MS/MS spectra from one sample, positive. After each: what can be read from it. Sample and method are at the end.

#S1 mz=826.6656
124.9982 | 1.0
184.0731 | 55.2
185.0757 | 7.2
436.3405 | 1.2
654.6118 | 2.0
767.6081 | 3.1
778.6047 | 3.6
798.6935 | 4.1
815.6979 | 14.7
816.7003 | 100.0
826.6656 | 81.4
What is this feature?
Level 3: PC O-40:3 | C48H92NO7P | [M+H]+. RT 8.3 min.
Assigned peaks: 184.0731: C5H15NO4P+ | 826.6656: precursor

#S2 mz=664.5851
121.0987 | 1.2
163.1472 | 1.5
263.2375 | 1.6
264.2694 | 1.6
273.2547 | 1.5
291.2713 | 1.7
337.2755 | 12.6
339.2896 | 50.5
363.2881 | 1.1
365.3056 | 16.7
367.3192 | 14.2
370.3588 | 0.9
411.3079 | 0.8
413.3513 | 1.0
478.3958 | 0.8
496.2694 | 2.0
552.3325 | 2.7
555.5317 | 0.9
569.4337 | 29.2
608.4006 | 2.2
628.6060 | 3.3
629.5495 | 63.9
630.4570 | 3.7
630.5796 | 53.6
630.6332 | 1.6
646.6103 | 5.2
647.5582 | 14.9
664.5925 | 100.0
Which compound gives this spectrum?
Precursor ion composition C41H78NO5+; no structure assigned. RT 8.3 min.
Assigned peaks: 339.2896: C21H39O3+ | 365.3056: C23H41O3+ | 367.3192: C23H43O3+ | 629.5495: C41H73O4+ loss of H2O + NH3 | 647.5582: C41H75O5+ loss of NH3 | 664.5925: precursor

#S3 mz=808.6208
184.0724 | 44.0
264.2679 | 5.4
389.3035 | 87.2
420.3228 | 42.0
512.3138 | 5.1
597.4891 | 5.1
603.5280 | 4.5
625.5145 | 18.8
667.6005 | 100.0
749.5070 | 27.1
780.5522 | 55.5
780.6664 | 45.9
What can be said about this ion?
Composition C47H87NO7P+; not identified further. Confidence 0.99. RT 8.2 min.
Assigned peaks: 184.0724: C5H15NO4P+ | 264.2679: C18H34N+ | 389.3035: C25H41O3+ | 512.3138: C27H47NO6P+ | 667.6005: C45H79O3+

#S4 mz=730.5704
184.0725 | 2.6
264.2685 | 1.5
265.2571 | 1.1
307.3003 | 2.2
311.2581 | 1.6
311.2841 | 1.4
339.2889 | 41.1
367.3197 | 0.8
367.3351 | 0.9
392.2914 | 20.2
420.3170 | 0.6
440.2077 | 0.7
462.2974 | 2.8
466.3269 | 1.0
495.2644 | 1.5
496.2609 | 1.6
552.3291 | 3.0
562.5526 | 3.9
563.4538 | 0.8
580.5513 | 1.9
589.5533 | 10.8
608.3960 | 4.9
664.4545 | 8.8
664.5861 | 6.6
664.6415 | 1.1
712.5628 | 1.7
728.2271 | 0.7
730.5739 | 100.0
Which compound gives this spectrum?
Composition C41H81NO7P+; not identified further. Confidence 1.00. RT 7.8 min.
Assigned peaks: 184.0725: C5H15NO4P+ | 307.3003: C21H39O+ | 339.2889: C21H39O3+ | 392.2914: C20H43NO4P+ | 462.2974: C23H45NO6P+ | 562.5526: C37H72NO2+ | 589.5533: C39H73O3+ | 712.5628: C41H79NO6P+ loss of H2O | 730.5739: precursor

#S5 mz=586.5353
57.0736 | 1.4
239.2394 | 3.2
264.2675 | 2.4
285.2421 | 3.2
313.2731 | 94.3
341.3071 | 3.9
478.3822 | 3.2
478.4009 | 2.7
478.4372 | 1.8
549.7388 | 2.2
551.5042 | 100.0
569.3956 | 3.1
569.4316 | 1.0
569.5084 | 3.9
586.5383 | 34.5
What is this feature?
Likely formula C35H68O5 ([M+NH4]+, ion C35H72NO5+). Confidence 0.99. RT 8.0 min.
Assigned peaks: 313.2731: C19H37O3+ | 551.5042: C35H67O4+ loss of H2O + NH3 | 586.5383: precursor

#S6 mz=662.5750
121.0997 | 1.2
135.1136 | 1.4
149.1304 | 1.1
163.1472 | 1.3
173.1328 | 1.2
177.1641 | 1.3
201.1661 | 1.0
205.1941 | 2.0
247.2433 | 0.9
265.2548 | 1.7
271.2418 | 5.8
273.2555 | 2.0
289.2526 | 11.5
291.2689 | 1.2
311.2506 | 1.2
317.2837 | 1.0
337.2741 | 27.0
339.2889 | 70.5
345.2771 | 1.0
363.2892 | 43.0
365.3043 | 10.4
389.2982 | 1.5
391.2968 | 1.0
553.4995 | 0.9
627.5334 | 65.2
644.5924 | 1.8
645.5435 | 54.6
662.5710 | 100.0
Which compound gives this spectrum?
diacylglycerol; DG 38:4; C41H72O5; [M+NH4]+. Sum composition; the individual chains are not resolved. RT 7.9 min.
Assigned peaks: 271.2418: C20H31+ | 289.2526: C20H33O+ | 337.2741: C21H37O3+ | 339.2889: C21H39O3+ | 363.2892: C23H39O3+ | 365.3043: C23H41O3+ | 627.5334: C41H71O4+ loss of H2O + NH3 | 645.5435: C41H73O5+ loss of NH3 | 662.5710: precursor

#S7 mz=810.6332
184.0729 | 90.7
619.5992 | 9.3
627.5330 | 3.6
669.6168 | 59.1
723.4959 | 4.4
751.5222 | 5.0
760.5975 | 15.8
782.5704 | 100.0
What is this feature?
Precursor ion composition C47H89NO7P+; no structure assigned. RT 8.4 min.
Assigned peaks: 184.0729: C5H15NO4P+ | 619.5992: C41H79O3+ | 669.6168: C45H81O3+ | 760.5975: C46H83NO5P+ loss of CH6O2

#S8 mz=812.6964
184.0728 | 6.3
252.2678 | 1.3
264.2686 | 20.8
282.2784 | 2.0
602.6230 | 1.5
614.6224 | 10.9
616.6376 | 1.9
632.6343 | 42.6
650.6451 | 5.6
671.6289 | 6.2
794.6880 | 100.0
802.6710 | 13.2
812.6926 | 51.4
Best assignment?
Composition C48H94NO8+; not identified further. Confidence 1.00. RT 8.5 min.
Assigned peaks: 264.2686: C18H34N+ | 614.6224: C42H80NO+ | 632.6343: C42H82NO2+ | 650.6451: C42H84NO3+ | 671.6289: C45H83O3+ | 794.6880: C48H92NO7+ loss of H2O | 812.6926: precursor

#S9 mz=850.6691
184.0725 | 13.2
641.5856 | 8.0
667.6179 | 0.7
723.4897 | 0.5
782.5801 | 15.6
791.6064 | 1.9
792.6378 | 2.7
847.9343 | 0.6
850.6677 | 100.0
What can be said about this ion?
[M+H]+ of PC O-42:5, C50H92NO7P (rule-based lipid annotation). RT 8.0 min.
Assigned peaks: 184.0725: C5H15NO4P+ | 641.5856: C43H77O3+ | 792.6378: C48H89O6P+• | 850.6677: precursor

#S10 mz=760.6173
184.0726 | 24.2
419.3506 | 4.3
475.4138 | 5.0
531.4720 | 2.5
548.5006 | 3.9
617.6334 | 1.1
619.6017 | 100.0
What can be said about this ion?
Composition C43H87NO7P+; not identified further. Class: Glycerophospholipids. Confidence 0.96. RT 8.4 min.
Assigned peaks: 184.0726: C5H15NO4P+ | 619.6017: C41H79O3+

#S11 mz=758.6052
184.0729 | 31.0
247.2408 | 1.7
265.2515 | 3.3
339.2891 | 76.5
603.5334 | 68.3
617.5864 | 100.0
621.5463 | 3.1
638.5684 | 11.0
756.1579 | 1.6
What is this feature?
Composition C43H85NO7P+; not identified further. Confidence 0.99. RT 8.1 min.
Assigned peaks: 184.0729: C5H15NO4P+ | 339.2891: C21H39O3+ | 603.5334: C39H71O4+ | 617.5864: C41H77O3+

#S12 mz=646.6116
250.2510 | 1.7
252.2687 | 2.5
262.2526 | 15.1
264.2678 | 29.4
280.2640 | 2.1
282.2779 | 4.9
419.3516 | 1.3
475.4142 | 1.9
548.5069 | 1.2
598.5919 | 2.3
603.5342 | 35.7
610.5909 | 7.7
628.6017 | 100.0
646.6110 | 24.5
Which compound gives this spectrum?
Likely formula C42H79NO3 ([M+H]+, ion C42H80NO3+). Confidence 0.97. RT 8.2 min.
Assigned peaks: 262.2526: C18H32N+ | 264.2678: C18H34N+ | 282.2779: C18H36NO+ | 610.5909: C42H76NO+ loss of 2 H2O | 628.6017: C42H78NO2+ loss of H2O | 646.6110: precursor

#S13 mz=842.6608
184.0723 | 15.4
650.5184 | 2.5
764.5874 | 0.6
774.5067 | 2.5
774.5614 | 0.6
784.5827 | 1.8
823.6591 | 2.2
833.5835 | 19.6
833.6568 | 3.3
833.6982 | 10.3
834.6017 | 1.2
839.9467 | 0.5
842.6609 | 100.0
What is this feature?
PC 40:2, C48H92NO8P, [M+H]+; phosphatidylcholine by its class-specific fragments. RT 8.2 min.
Assigned peaks: 184.0723: C5H15NO4P+ | 784.5827: C44H83NO8P+ loss of C4H10 | 842.6609: precursor

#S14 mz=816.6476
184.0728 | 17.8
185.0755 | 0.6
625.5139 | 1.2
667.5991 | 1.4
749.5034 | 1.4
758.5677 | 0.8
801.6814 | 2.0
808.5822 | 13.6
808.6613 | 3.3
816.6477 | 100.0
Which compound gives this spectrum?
Level 3: PC 38:1 | C46H90NO8P | [M+H]+. Only the total of carbons and double bonds is known. RT 8.1 min.
Assigned peaks: 184.0728: C5H15NO4P+ | 625.5139: C34H74O7P+ | 667.5991: C45H79O3+ | 758.5677: C42H81NO8P+ loss of C4H10 | 816.6477: precursor

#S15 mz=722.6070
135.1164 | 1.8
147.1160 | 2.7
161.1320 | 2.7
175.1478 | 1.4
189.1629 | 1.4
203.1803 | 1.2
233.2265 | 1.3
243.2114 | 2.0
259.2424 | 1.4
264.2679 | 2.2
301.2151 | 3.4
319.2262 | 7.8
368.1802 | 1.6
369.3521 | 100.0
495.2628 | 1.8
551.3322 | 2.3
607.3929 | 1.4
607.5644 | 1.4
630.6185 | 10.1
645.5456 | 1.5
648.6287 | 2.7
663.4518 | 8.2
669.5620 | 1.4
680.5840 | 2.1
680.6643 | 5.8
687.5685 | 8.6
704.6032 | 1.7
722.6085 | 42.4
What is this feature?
[M+NH4]+ of CE 20:4;O2, C47H76O4. Confidence 0.91. RT 8.6 min.
Assigned peaks: 319.2262: C20H31O3+ | 369.3521: C27H45+ | 687.5685: C47H75O3+ loss of H2O + NH3 | 722.6085: precursor

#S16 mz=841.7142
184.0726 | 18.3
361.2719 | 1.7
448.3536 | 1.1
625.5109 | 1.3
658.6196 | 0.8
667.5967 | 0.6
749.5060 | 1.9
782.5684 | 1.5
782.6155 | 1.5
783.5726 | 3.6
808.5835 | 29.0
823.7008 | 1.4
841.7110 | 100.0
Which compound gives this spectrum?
Lipid: SM 44:2;O2 (C49H97N2O6P, [M+H]+). RT 8.4 min.
Assigned peaks: 184.0726: C5H15NO4P+ | 823.7008: C49H96N2O5P+ loss of H2O | 841.7110: precursor

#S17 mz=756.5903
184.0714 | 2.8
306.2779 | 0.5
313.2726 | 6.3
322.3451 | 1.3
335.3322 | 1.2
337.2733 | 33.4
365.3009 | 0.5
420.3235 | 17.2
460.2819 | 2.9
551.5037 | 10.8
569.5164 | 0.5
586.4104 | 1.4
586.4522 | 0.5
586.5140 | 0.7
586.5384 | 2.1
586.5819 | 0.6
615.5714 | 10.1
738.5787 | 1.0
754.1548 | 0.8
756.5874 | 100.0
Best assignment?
Composition C43H83NO7P+; not identified further. Confidence 1.00. RT 8.0 min.
Assigned peaks: 313.2726: C19H37O3+ | 337.2733: C21H37O3+ | 420.3235: C22H47NO4P+ | 460.2819: C23H43NO6P+ | 551.5037: C35H67O4+ | 615.5714: C41H75O3+ | 756.5874: precursor

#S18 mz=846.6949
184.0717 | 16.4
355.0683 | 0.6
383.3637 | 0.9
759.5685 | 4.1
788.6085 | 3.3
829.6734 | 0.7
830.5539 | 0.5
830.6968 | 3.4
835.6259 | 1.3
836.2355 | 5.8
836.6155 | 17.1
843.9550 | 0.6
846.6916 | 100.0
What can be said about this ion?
Lipid: PC 40:0 (C48H96NO8P, [M+H]+). RT 9.1 min.
Assigned peaks: 184.0717: C9H12O4+• | 846.6916: precursor

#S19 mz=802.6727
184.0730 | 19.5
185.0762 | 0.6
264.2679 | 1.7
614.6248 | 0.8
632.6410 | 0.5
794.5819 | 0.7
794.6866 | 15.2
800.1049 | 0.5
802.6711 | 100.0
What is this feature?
ether phosphatidylcholine; PC O-38:1; C46H92NO7P; [M+H]+. RT 8.5 min.
Assigned peaks: 184.0730: C5H15NO4P+ | 264.2679: C18H34N+ | 614.6248: C42H80NO+ | 802.6711: precursor

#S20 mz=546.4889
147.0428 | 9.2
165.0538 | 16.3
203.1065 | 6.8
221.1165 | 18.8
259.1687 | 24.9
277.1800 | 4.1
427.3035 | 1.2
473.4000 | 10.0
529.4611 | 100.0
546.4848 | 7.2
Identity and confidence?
Composition C35H64NO3+; not identified further. Confidence 1.00. RT 8.4 min.
Assigned peaks: 147.0428: C9H7O2+ | 165.0538: C9H9O3+ | 203.1065: C13H15O2+ | 221.1165: C13H17O3+ | 259.1687: C17H23O2+ | 277.1800: C17H25O3+ | 473.4000: C31H53O3+ loss of C4H11N | 529.4611: C35H61O3+ loss of NH3 | 546.4848: precursor

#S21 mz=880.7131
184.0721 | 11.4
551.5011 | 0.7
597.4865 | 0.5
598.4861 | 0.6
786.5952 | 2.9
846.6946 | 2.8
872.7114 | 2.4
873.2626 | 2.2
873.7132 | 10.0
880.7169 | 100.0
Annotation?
[M+H]+ of PC O-44:4, C52H98NO7P (rule-based lipid annotation). Only the total of carbons and double bonds is known. RT 9.1 min.
Assigned peaks: 184.0721: C5H15NO4P+ | 551.5011: C35H67O4+ | 597.4865: C32H70O7P+ | 880.7169: precursor

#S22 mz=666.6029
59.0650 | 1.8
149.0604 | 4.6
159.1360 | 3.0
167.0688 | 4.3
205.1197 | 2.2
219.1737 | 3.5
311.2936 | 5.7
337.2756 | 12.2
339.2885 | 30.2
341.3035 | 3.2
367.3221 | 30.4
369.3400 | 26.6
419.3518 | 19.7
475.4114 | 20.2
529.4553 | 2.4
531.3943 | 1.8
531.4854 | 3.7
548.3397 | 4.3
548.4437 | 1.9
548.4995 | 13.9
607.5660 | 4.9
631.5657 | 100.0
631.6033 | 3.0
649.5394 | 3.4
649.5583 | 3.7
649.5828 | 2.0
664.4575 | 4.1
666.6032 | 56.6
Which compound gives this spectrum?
[M+NH4]+ of DG 38:2, C41H76O5 (rule-based lipid annotation). RT 8.6 min.
Assigned peaks: 149.0604: C9H9O2+ | 311.2936: C20H39O2+ | 339.2885: C21H39O3+ | 367.3221: C23H43O3+ | 548.4995: C35H66NO3+ | 607.5660: C39H75O4+ loss of C2H5NO | 631.5657: C41H75O4+ loss of H2O + NH3 | 666.6032: precursor

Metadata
Species: Mus musculus
Time: 10 months
Treatment: maternal Mediterranean high-fat diet, no BPA
Material: plasma
Data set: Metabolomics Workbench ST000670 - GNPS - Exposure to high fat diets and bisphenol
Tags: Metabolomics Workbench, ST000670, MS analysis
